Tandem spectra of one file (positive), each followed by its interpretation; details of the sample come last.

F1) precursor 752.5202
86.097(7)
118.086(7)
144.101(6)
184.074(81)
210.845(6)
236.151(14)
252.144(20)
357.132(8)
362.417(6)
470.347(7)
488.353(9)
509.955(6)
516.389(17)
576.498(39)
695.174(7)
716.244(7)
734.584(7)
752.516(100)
Peaks explained: 576.498 C36H66NO4+, 184.074 C5H15NO4P+. phosphatidylcholine; PC 34:5; C42H74NO8P; [M+H]+. Sum composition; the individual chains are not resolved. Retention 9.0 min.

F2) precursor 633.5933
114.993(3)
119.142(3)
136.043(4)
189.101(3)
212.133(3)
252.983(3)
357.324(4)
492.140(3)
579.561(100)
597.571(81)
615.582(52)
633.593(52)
Peaks explained: 615.582 C40H75N2O2+, 597.571 C40H73N2O+, 579.561 C40H71N2+. Tentative composition C40H77N2O3+. Confidence 0.61. Retention 11.5 min.

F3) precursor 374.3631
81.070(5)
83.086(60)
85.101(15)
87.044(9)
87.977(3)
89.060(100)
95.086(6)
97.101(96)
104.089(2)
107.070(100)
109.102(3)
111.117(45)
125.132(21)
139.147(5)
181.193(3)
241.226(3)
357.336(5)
The ion is C22H48NO3+. Confidence 0.99. Retention 8.5 min.

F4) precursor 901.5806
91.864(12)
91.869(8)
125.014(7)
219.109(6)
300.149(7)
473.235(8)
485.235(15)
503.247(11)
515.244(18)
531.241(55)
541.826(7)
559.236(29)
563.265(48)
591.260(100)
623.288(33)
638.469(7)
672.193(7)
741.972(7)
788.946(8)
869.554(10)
Fragment formulas: 623.288 C36H39N4O6+, 591.260 C35H35N4O5+, 563.265 C34H35N4O4+, 531.241 C33H31N4O3+. C56H77N4O6+; most likely C56H76N4O6 as [M+H]+. No structure assigned. Class: Tetrapyrroles and derivatives. Confidence 0.90. Retention 11.4 min.

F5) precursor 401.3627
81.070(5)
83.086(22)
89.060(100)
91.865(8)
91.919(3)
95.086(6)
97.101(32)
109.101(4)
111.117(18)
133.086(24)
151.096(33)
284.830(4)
Assigned ions: 151.096 C6H15O4+, 111.117 C8H15+, 97.101 C7H13+, 95.086 C7H11+, 83.086 C6H11+, 81.070 C6H9+. C24H49O4+; most likely C24H48O4 as [M+H]+. No structure assigned. Confidence 0.97. Retention 8.5 min.
Structure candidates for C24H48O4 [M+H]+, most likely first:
- 2-[2-[2-[(Z)-octadec-9-enoxy]ethoxy]ethoxy]ethanol, CCCCCCCCC=CCCCCCCCCOCCOCCOCCO 47%
- other 53%

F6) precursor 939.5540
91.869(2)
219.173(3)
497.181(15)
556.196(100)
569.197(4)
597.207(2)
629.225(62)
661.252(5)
Not annotated. Retention 9.7 min.

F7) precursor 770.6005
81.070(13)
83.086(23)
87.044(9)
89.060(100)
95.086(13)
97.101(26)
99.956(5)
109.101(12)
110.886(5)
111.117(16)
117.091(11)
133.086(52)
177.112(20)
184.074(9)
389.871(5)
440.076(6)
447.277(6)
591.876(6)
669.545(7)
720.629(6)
Fragments: 177.112 C8H17O4+, 133.086 C6H13O3+, 111.117 C8H15+, 97.101 C7H13+, 89.060 C4H9O2+, 83.086 C6H11+. C40H84NO12+; most likely C40H80O12 as [M+NH4]+. No structure assigned. Class: Organooxygen compounds. Confidence 0.96. Retention 8.0 min.
Structure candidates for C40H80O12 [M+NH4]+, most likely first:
- CCCCCCCCC=CCCCCCCCCOCCOCCOCCOCCOCCOCCOCCOCCOCCOCCOCCO (in silico) 20%
- other 80%

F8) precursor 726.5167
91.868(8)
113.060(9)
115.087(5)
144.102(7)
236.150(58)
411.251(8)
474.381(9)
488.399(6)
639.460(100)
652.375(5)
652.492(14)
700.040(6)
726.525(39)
Unassigned. Retention 9.8 min.

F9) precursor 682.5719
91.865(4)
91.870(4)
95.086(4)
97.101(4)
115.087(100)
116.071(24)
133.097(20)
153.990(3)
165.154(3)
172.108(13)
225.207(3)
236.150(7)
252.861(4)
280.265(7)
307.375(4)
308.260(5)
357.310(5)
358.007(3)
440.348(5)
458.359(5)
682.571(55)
Fragment formulas: 133.097 C5H13N2O2+, 116.071 C5H10NO2+, 115.087 C5H11N2O+. C39H76N3O6+; most likely C39H75N3O6 as [M+H]+. No structure assigned. Class: Carboxylic acids and derivatives. Confidence 0.90. Retention 10.2 min.
Structure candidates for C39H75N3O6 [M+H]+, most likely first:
- CC(C)CCCCCCCCCCCC(=O)OC(CCCCCCCCCCCC(C)C)CC(=O)NCC(=O)NC(CCCN)C(=O)O (in silico) 21%
- other 79%

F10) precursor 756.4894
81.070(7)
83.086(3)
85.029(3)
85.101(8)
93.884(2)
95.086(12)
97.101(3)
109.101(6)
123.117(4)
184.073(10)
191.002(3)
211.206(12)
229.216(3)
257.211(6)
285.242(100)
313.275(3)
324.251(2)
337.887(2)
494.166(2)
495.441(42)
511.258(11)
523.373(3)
Fragment formulas: 495.441 C31H59O4+, 285.242 C17H33O3+. Fragments are those of a sulfoquinovosyldiacylglycerol. Mass fits SQDG 14:0_14:0, C37H70O12S, as [M+NH4]+. The spectrum gives chain length, not branching or attachment site. Retention 9.7 min.

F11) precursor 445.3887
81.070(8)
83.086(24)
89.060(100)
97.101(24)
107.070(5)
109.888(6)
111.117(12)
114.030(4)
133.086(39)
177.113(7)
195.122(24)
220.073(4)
Fragments: 195.122 C8H19O5+, 111.117 C8H15+, 97.101 C7H13+, 83.086 C6H11+. The ion is C26H53O5+. Class: Organooxygen compounds. Confidence 0.97. Retention 8.4 min.

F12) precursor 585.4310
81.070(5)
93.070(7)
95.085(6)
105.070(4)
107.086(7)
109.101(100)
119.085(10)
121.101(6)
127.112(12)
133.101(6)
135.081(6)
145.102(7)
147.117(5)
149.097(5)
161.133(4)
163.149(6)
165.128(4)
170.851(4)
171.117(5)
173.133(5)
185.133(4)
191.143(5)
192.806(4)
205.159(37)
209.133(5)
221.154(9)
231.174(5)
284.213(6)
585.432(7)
Fragment formulas: 205.159 C14H21O+, 127.112 C8H15O+, 119.085 C9H11+, 109.101 C8H13+. The ion is C40H57O3+. Class: Prenol lipids. Confidence 0.99. Retention 9.8 min.

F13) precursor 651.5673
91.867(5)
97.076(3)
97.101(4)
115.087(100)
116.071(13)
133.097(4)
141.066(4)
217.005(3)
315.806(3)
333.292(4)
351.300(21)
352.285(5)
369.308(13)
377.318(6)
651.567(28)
Fragments: 351.300 C21H39N2O2+, 116.071 C5H10NO2+, 115.087 C5H11N2O+. C39H75N2O5+; most likely C39H74N2O5 as [M+H]+. No structure assigned. Class: Carboxylic acids and derivatives. Confidence 0.97. Retention 11.1 min.
Structure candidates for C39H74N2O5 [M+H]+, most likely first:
- CCCCCCCCC=CCCCCCCCC(=O)OC(CCCCCCCCCCCCC)CC(=O)NC(CCCN)C(=O)O (in silico) 9%
- CCCCCCCCC=CCCCCCCCC(=O)OC(CCCCCCCC)CCCCCCC(=O)NC(CCCN)C(=O)O 7%
- other 84%

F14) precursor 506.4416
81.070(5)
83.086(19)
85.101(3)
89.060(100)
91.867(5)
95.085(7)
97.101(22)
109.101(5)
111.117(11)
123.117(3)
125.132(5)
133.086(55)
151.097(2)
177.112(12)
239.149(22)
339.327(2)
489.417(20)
Assigned ions: 489.417 C28H57O6+, 239.149 C10H23O6+, 97.101 C7H13+, 83.086 C6H11+. C28H60NO6+; most likely C28H56O6 as [M+NH4]+. No structure assigned. Confidence 0.98. Retention 8.3 min.
Structure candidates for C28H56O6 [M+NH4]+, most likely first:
- CCCCCCCCC=CCCCCCCCCOCCOCCOCCOCCOCCO 49%
- other 51%

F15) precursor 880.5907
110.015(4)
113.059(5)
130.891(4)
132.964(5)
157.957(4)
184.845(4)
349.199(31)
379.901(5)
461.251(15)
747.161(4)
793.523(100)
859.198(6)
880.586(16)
No confident match or formula. Retention 8.6 min.

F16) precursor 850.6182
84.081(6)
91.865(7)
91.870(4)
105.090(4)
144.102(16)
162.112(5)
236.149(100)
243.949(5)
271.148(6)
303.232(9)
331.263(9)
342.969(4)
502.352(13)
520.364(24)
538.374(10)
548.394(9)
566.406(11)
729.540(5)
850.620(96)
Main product ions: 566.406 C32H56NO7+, 538.374 C30H52NO7+, 520.364 C30H50NO6+, 502.352 C30H48NO5+, 236.149 C10H22NO5+, 144.102 C7H14NO2+. Formula only (level 4): C52H83NO8, [M+H]+. Retention 8.8 min.

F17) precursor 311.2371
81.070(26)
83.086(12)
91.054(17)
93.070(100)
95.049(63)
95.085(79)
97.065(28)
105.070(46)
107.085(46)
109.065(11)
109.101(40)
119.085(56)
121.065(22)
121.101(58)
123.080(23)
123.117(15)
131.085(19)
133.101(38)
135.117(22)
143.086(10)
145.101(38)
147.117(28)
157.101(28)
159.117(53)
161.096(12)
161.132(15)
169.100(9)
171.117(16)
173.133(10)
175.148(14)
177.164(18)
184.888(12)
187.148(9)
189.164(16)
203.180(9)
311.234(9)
Assigned ions: 95.085 C7H11+, 93.070 C7H9+. The ion is C22H31O+. Confidence 0.99. Retention 8.0 min.

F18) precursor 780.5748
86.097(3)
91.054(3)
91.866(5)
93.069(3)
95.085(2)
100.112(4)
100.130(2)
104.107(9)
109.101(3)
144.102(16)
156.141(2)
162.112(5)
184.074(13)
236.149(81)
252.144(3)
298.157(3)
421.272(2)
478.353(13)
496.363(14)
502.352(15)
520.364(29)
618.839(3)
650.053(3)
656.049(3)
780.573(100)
Fragment formulas: 520.364 C30H50NO6+, 502.352 C30H48NO5+, 496.363 C28H50NO6+, 478.353 C28H48NO5+, 236.149 C10H22NO5+, 144.102 C7H14NO2+. Fragments are those of a DGTS or DGTA betaine lipid. Mass fits DGTS 38:8, C48H77NO7, as [M+H]+. Only the total of carbons and double bonds is known. Retention 9.6 min.

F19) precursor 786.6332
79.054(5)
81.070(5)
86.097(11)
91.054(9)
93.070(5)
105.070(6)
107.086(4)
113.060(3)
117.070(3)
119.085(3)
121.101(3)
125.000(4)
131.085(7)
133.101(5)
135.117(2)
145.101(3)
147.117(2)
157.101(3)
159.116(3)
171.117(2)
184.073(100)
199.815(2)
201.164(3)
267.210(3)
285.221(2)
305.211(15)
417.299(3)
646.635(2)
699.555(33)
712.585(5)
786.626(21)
Main product ions: 305.211 C19H29O3+, 184.073 C5H15NO4P+. Precursor ion composition C45H89NO7P+; no structure assigned. Retention 8.5 min.

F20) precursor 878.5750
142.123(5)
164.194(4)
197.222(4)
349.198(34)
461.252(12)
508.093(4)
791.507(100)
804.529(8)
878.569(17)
Unassigned. Retention 8.0 min.

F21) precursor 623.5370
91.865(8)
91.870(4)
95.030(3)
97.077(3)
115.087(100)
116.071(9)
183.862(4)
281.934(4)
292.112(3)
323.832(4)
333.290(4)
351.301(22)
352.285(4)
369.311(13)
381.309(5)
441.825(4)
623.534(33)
Assigned ions: 369.311 C21H41N2O3+, 351.301 C21H39N2O2+, 116.071 C5H10NO2+, 115.087 C5H11N2O+. C37H71N2O5+; most likely C37H70N2O5 as [M+H]+. No structure assigned. Class: Carboxylic acids and derivatives. Confidence 0.97. Retention 9.5 min.
Structure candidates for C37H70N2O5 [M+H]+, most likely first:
- CCCCCCC=CCCCCCCCC(=O)OC(CCCCCCCC)CCCCCCC(=O)NC(CCCN)C(=O)O 30%
- CCCCCCC=CCCCCCCCC(=O)OC(CCCCCCC)CCCCCCCC(=O)NC(CCCN)C(=O)O (in silico) 6%
- CCCCCCC=CCCCCCCCC(=O)OC(CCCCCCCCCCCCC)CC(=O)NC(CCCN)C(=O)O (in silico) 5%
- other 59%

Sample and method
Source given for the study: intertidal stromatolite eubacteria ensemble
Instrument: Q Exactive
Preparation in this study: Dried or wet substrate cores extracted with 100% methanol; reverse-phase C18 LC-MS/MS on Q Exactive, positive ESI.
Time: day 1
Core depth: bottom
Setting: Lower of pool
Extract: methanol (100%)
Material: stromatolite substrate core
Method: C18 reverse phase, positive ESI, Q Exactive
Study: South African (Nov 2018) and San Diego (Jan 2019) stromatolites tissue/substrate only ESI+
Repository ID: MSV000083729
